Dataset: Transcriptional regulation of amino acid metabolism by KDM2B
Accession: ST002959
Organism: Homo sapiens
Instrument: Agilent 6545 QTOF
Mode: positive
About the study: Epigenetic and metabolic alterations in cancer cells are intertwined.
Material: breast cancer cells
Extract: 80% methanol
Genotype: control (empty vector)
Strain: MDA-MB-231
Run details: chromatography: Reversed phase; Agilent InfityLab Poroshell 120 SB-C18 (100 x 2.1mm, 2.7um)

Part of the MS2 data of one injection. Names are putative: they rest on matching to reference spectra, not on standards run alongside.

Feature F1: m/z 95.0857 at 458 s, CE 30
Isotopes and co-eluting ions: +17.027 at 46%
{55.055, 208} C4H7+ (loss of C3H4)
{67.055, 641} C5H7+ (loss of C2H4)
{68.050, 106}
{80.903, 68}
{93.071, 178}
{95.086, 1000} C7H11+ (precursor)
Annotation: The ion is C7H11+.

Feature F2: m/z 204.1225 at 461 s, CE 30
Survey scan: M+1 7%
{86.097, 420} C5H12N+
{128.951, 219}
{132.102, 60} C6H14NO2+ (loss of C3H4O2)
{141.091, 45} C8H13O2+ (loss of CH5NO2)
{146.962, 55}
{149.961, 52}
{158.117, 1000} C8H16NO2+ (loss of CH2O2)
{159.123, 41}
{169.085, 62}
Annotation: The ion is C9H18NO4+. Likely class: Carboxylic acids and derivatives.

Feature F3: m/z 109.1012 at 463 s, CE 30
{55.055, 98} C4H7+ (loss of C4H6)
{59.030, 96}
{67.055, 966} C5H7+ (loss of C3H6)
{79.054, 148} C6H7+ (loss of C2H6)
{81.071, 425} C6H9+ (loss of C2H4)
{88.981, 96}
{95.016, 124}
{109.101, 1000} C8H13+ (precursor)
Annotation: The ion is C8H13+.

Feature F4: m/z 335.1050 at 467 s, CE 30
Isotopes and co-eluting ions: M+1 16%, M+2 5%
{69.964, 5}
{100.040, 10} C4H6NO2+
{128.053, 49} C6H10NS+
{146.064, 5} C6H12NOS+
{159.091, 12}
{160.043, 54} C6H10NO2S+
{174.059, 27} C7H12NO2S+
{176.071, 45} C10H10NO2+
{289.099, 79}
{290.103, 6}
{335.108, 1000} C16H19N2O4S+ (precursor)
Annotation: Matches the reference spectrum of Penicillin G. Formula C16H18N2O4S, ion [M+H]+, structure CC1(C)SC2C(NC(=O)Cc3ccccc3)C(=O)N2C1C(=O)O. Regioisomers cannot be ruled out by MS2. Compound class: Organic acids and derivatives > Carboxylic acids and derivatives.

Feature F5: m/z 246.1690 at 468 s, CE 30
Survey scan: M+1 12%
{54.030, 65}
{58.066, 77}
{86.097, 89}
{99.029, 64}
{101.060, 229} C5H9O2+
{109.065, 438} C7H9O+
{119.085, 79} C9H11+
{121.102, 87} C9H13+
{123.080, 302} C8H11O+
{127.076, 78} C7H11O2+
{138.179, 65}
{147.118, 199} C11H15+ (loss of CH9NO4)
{151.075, 108} C9H11O2+ (loss of C3H13NO2)
{169.087, 1000} C9H13O3+ (loss of C3H11NO)
{171.122, 74}
{183.103, 173} C10H15O3+ (loss of C2H9NO)
{183.911, 111}
{187.096, 84}
{193.121, 180}
{211.134, 254} C12H19O3+ (loss of H2O + NH3)
{217.952, 89}
{229.108, 105}
Annotation: Likely formula C12H20O4 ([M+NH4]+, ion C12H24NO4+).

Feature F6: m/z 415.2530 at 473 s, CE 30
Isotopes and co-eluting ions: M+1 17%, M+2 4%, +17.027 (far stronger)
{87.044, 44} C4H7O2+
{89.060, 1000} C4H9O2+
{133.086, 426} C6H13O3+
{177.113, 45} C8H17O4+
Annotation: Formula C18H38O10, ion [M+H]+. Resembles Nonaethylene glycol (C(COCCOCCOCCO)OCCOCCOCCOCCOCCO) but not peak for peak; possibly an isomer. Belongs to Organic oxygen compounds / Organooxygen compounds.

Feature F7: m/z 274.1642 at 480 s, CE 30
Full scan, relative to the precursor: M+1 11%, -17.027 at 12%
{69.919, 157}
{88.076, 66}
{101.060, 320} C5H9O2+
{109.065, 185} C7H9O+
{111.081, 413} C7H11O+
{113.060, 714} C6H9O2+
{147.118, 66} C11H15+
{151.112, 113} C10H15O+
{165.127, 71} C11H17O+
{169.123, 265} C10H17O2+
{175.112, 102} C12H15O+ (loss of CH9NO4)
{183.138, 115} C11H19O2+ (loss of C2H5NO3)
{193.121, 882}
{194.126, 71}
{203.106, 142}
{211.133, 637} C12H19O3+ (loss of CH5NO2)
{221.118, 655} C13H17O3+ (loss of 2 H2O + NH3)
{222.122, 55}
{239.128, 1000} C13H19O4+ (loss of H2O + NH3)
{240.131, 61}
{257.138, 176}
Annotation: Likely formula C13H20O5 ([M+NH4]+, ion C13H24NO5+).
Candidates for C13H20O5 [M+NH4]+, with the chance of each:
  CC1CC(C)(C2OC(=O)C(C)C(O)C2C)OC1=O: 0.37
  CC(=O)C1(C)CC2(O)CC(C)(C(C)=O)OC2(C)O1: 0.08
  other: 0.55

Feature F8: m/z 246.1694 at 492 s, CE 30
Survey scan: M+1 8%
{57.071, 197} C4H9+
{58.066, 126}
{69.071, 389} C5H9+
{95.017, 139}
{100.076, 156}
{109.065, 299} C7H9O+
{111.118, 1000} C8H15+
{121.101, 146} C9H13+
{133.101, 129} C10H13+
{147.116, 222}
{151.112, 163} C10H15O+ (loss of C2H9NO3)
{162.098, 144}
{169.085, 459}
{183.914, 243}
{193.124, 382} C12H17O2+ (loss of 2 H2O + NH3)
{203.115, 132}
{210.044, 223}
{211.041, 562}
{217.955, 204}
Annotation: The ion is C12H24NO4+.

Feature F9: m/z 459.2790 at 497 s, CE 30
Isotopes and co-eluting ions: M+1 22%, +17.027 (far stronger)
{87.045, 64} C4H7O2+
{89.060, 1000} C4H9O2+ (*CCOCCO)
{133.086, 438} C6H13O3+ (*CCOCCOCCO)
{177.114, 44} C8H17O4+ (*CCOCCOCCOCCO)
Annotation: [M+H]+ of C20H42O11: decaethylene glycol, OCCOCCOCCOCCOCCOCCOCCOCCOCCOCCO. Likely class: Organooxygen compounds.
Candidates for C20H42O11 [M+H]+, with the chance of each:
  decaethylene glycol, OCCOCCOCCOCCOCCOCCOCCOCCOCCOCCO: 0.91
  other: 0.09

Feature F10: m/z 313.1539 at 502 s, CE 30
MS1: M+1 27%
{120.081, 1000} C8H10N+
{121.085, 42}
{166.087, 88} C9H12NO2+
Annotation: [M+H]+ of C18H20N2O3: Phe-Phe, NC(Cc1ccccc1)C(=O)NC(Cc1ccccc1)C(=O)O, or an isomer much like it. Likely class: Carboxylic acids and derivatives.
Candidates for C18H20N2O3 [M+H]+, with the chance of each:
  Phe-Phe, NC(Cc1ccccc1)C(=O)NC(Cc1ccccc1)C(=O)O: 0.95
  other: 0.05

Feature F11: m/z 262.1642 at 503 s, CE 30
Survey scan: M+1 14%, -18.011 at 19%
{57.034, 289} C3H5O+
{71.050, 99} C4H7O+
{99.081, 1000} C6H11O+
{101.060, 144} C5H9O2+
{113.060, 434} C6H9O2+
{116.053, 108}
{117.055, 111} C5H9O3+
{121.101, 201} C9H13+
{123.080, 205} C8H11O+
{127.076, 940} C7H11O2+
{139.111, 149} C9H15O+
{149.096, 226} C10H13O+
{167.107, 448} C10H15O2+ (loss of C2H9NO3)
{169.087, 177} C9H13O3+ (loss of C3H11NO2)
{170.927, 98}
{177.091, 150} C11H13O2+ (loss of CH11NO3)
{179.118, 141}
{185.081, 312} C9H13O4+ (loss of C3H11NO)
{192.910, 117}
{215.913, 130}
Annotation: Likely formula C12H20O5 ([M+NH4]+, ion C12H24NO5+).

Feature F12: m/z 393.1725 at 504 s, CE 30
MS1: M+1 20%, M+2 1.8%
{237.083, 69}
{251.087, 48} C17H12FO+
{292.125, 464} C18H15FN3+
{349.187, 1000}
{350.185, 127}
{375.164, 118} C19H21F2N4O2+ (loss of H2O)
{393.176, 679} C19H23F2N4O3+ (precursor)
Annotation: [M+H]+ of Sparfloxacin (C19H22F2N4O3); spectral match. CC1CN(c2c(F)c(N)c3c(=O)c(C(=O)O)cn(C4CC4)c3c2F)CC(C)N1 Regioisomers cannot be ruled out by MS2. Belongs to Organoheterocyclic compounds > Quinolines and derivatives.

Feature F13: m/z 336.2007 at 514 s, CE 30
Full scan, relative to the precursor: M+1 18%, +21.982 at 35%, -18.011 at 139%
{55.055, 140} C4H7+
{58.066, 363}
{64.006, 124}
{70.040, 575}
{88.076, 136}
{95.086, 210} C7H11+
{97.066, 981} C6H9O+
{99.044, 403} C5H7O2+
{101.060, 1000} C5H9O2+
{109.065, 294} C7H9O+
{111.044, 166} C6H7O2+
{115.075, 550} C6H11O2+
{123.080, 471} C8H11O+
{125.060, 176} C7H9O2+
{143.070, 171} C7H11O3+
{145.050, 173} C6H9O4+
{169.087, 281} C9H13O3+
{258.863, 128}
Annotation: The ion is C15H30NO7+.

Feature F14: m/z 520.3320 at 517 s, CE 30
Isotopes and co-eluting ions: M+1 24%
{87.044, 77} C4H7O2+
{89.060, 1000} C4H9O2+ (*CCOCCO)
{133.086, 592} C6H13O3+ (*CCOCCOCCO)
{177.113, 103} C8H17O4+ (*CCOCCOCCOCCO)
Annotation: C22H46O12, seen as [M+NH4]+. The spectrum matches undecaethylene glycol, OCCOCCOCCOCCOCCOCCOCCOCCOCCOCCOCCO (MSI level 2). (Organic oxygen compounds / Organooxygen compounds)

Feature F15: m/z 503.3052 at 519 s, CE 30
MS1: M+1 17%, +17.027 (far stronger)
{87.045, 69} C4H7O2+
{89.060, 1000} C4H9O2+ (*CCOCCO)
{133.086, 456} C6H13O3+ (*CCOCCOCCO)
{177.113, 48} C8H17O4+ (*CCOCCOCCOCCO)
Annotation: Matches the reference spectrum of undecaethylene glycol. Formula C22H46O12, ion [M+H]+, structure OCCOCCOCCOCCOCCOCCOCCOCCOCCOCCOCCO. Stereochemistry is not determined. (Organooxygen compounds)

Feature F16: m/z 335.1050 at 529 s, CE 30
{70.019, 80}
{114.038, 84} C5H8NS+
{160.043, 1000} C6H10NO2S+
{176.071, 912} C10H10NO2+
{217.063, 91}
Annotation: [M+H]+, C16H18N2O4S, CC1(C)SC2C(NC(=O)Cc3ccccc3)C(=O)N2C1C(=O)O, Penicillin G [level 2]. Belongs to Carboxylic acids and derivatives.

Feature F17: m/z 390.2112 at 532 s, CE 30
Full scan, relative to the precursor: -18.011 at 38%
{71.086, 138} C5H11+
{88.076, 112}
{89.060, 71} C4H9O2+
{101.060, 205} C5H9O2+
{109.066, 182} C7H9O+
{111.044, 126} C6H7O2+
{121.101, 108} C9H13+
{123.080, 166} C8H11O+
{144.044, 67}
{149.023, 555} C8H5O3+
{151.075, 72} C9H11O2+
{169.087, 1000} C9H13O3+
{195.102, 72} C11H15O3+
{207.138, 79} C13H19O2+
{228.086, 95}
{249.148, 141}
{278.954, 64}
Annotation: The ion is C18H32NO8+.

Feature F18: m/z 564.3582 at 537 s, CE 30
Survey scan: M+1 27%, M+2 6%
{87.044, 78} C4H7O2+
{89.061, 1000} C4H9O2+ (*CCOCCO)
{133.087, 512} C6H13O3+ (*CCOCCOCCO)
{177.111, 92}
Annotation: [M+NH4]+ of C24H50O13: dodecaethylene glycol, OCCOCCOCCOCCOCCOCCOCCOCCOCCOCCOCCOCCO. Likely class: Organooxygen compounds.
Candidates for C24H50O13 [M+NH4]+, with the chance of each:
  dodecaethylene glycol, OCCOCCOCCOCCOCCOCCOCCOCCOCCOCCOCCOCCO: 0.97
  other: 0.03

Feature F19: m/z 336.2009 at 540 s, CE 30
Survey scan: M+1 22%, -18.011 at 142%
{58.066, 253}
{85.029, 97} C4H5O2+
{95.086, 208} C7H11+
{97.065, 769} C6H9O+
{99.044, 385} C5H7O2+
{101.060, 826} C5H9O2+
{109.066, 246} C7H9O+
{111.044, 184} C6H7O2+
{113.060, 108} C6H9O2+
{115.075, 1000} C6H11O2+
{123.080, 687} C8H11O+
{125.060, 313} C7H9O2+
{127.075, 147}
{137.095, 105}
{140.144, 207}
{145.050, 117} C6H9O4+
{157.087, 202} C8H13O3+
{169.087, 191} C9H13O3+
{203.093, 224} C9H15O5+
{242.270, 99}
{258.863, 119}
{308.901, 126}
Annotation: The ion is C15H30NO7+.

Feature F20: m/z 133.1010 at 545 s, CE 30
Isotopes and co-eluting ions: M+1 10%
{56.943, 153}
{69.900, 75}
{72.938, 92}
{74.954, 71}
{88.022, 270}
{88.969, 66}
{90.948, 119}
{93.071, 96} C7H9+ (loss of C3H4)
{104.964, 193}
{105.071, 1000} C8H9+ (loss of C2H4)
{106.074, 45}
{118.943, 112}
{122.974, 49}
{133.101, 750} C10H13+ (precursor)
Annotation: The ion is C10H13+.

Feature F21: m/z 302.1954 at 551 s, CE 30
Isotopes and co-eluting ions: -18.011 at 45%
{57.071, 360} C4H9+
{58.066, 1000} C3H8N+
{69.071, 338} C5H9+
{88.076, 399} C4H10NO+
{97.065, 323} C6H9O+
{102.073, 276}
{105.988, 269}
{109.101, 582} C8H13+
{123.080, 471} C8H11O+
{139.076, 299} C8H11O2+
{140.144, 787} C9H18N+
{177.127, 520}
{194.154, 692} C12H20NO+
{205.123, 394} C13H17O2+ (loss of C2H11NO3)
{267.126, 427}
Annotation: The ion is C15H28NO5+.

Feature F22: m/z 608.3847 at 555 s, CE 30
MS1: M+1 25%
{87.045, 111} C4H7O2+
{89.061, 1000} C4H9O2+ (*CCOCCO)
{133.087, 555} C6H13O3+ (*CCOCCOCCO)
{177.113, 88} C8H17O4+ (*CCOCCOCCOCCO)
Annotation: [M+NH4]+ of C26H54O14: HO-PEG13-OH, OCCOCCOCCOCCOCCOCCOCCOCCOCCOCCOCCOCCOCCO. Likely class: Organooxygen compounds.
Candidates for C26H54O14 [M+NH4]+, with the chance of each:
  HO-PEG13-OH, OCCOCCOCCOCCOCCOCCOCCOCCOCCOCCOCCOCCOCCO: 0.97
  other: 0.03

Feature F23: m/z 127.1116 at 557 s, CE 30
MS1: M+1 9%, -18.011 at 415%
{57.071, 152} C4H9+ (loss of C4H6O)
{67.055, 531} C5H7+ (loss of C3H8O)
{69.071, 390} C5H9+ (loss of C3H6O)
{81.071, 155} C6H9+ (loss of C2H6O)
{83.086, 53} C6H11+ (loss of C2H4O)
{85.052, 66}
{109.101, 1000} C8H13+ (loss of H2O)
{110.105, 42}
{113.020, 52}
{113.964, 46}
Annotation: Likely formula C8H14O ([M+H]+, ion C8H15O+). Likely class: Organooxygen compounds.
Candidates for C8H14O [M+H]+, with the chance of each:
  sulcatone, CC(=O)CCC=C(C)C: 0.44
  5-Octen-2-one, CCC=CCCC(C)=O: 0.05
  3,5-dimethylcyclohexanone, CC1CC(=O)CC(C)C1: 0.04
  5-Methyl-5-hepten-2-one, CC=C(C)CCC(C)=O: 0.03
  other: 0.44

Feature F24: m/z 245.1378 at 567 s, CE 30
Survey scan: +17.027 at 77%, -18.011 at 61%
{55.055, 77} C4H7+
{57.035, 102} C3H5O+
{67.055, 73} C5H7+
{74.097, 115}
{83.086, 144} C6H11+
{95.086, 66} C7H11+
{97.102, 642} C7H13+
{107.086, 187} C8H11+
{109.101, 116} C8H13+
{111.081, 88} C7H11O+
{121.102, 75} C9H13+
{123.080, 63} C8H11O+
{125.097, 1000} C8H13O+
{135.080, 95} C9H11O+
{153.090, 124}
{169.085, 103}
{171.103, 203} C9H15O3+ (loss of C3H6O2)
{181.121, 104}
{189.112, 643} C9H17O4+ (loss of C3H4O)
{193.124, 85}
{227.128, 390} C12H19O4+ (loss of H2O)
{245.138, 561} C12H21O5+ (precursor)
Annotation: The ion is C12H21O5+.

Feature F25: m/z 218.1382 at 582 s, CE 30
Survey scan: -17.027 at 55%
{55.055, 100} C4H7+
{57.071, 218} C4H9+
{70.902, 184}
{71.050, 97} C4H7O+
{73.066, 172} C4H9O+
{79.938, 97}
{83.050, 114} C5H7O+
{95.086, 112} C7H11+
{97.065, 107} C6H9O+
{101.060, 331} C5H9O2+
{111.045, 654} C6H7O2+
{129.055, 1000} C6H9O3+ (loss of C4H11NO)
{130.033, 148}
{137.107, 176}
{141.001, 200}
{147.065, 158} C6H11O4+ (loss of C4H9N)
{155.071, 174} C8H11O3+ (loss of C2H9NO)
{173.081, 218} C8H13O4+ (loss of C2H7N)
{183.103, 154} C10H15O3+ (loss of H2O + NH3)
{201.112, 460} C10H17O4+ (loss of NH3)
Annotation: Likely formula C10H16O4 ([M+NH4]+, ion C10H20NO4+).
Candidates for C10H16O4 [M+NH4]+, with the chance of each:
  1,6-dioxacyclododecane-7,12-dione, O=C1CCCCC(=O)OCCCCO1: 0.19
  3-methyl-1,5-dioxacycloundecane-6,11-dione, CC1COC(=O)CCCCC(=O)OC1: 0.08
  2,3-dimethyl-1,4-dioxecane-5,10-dione, CC1OC(=O)CCCCC(=O)OC1C: 0.07
  2-methyl-1,5-dioxacycloundecane-6,11-dione, CC1CCOC(=O)CCCCC(=O)O1: 0.05
  2,2-dimethyl-1,4-dioxecane-5,10-dione, CC1(C)COC(=O)CCCCC(=O)O1: 0.04
  other: 0.57
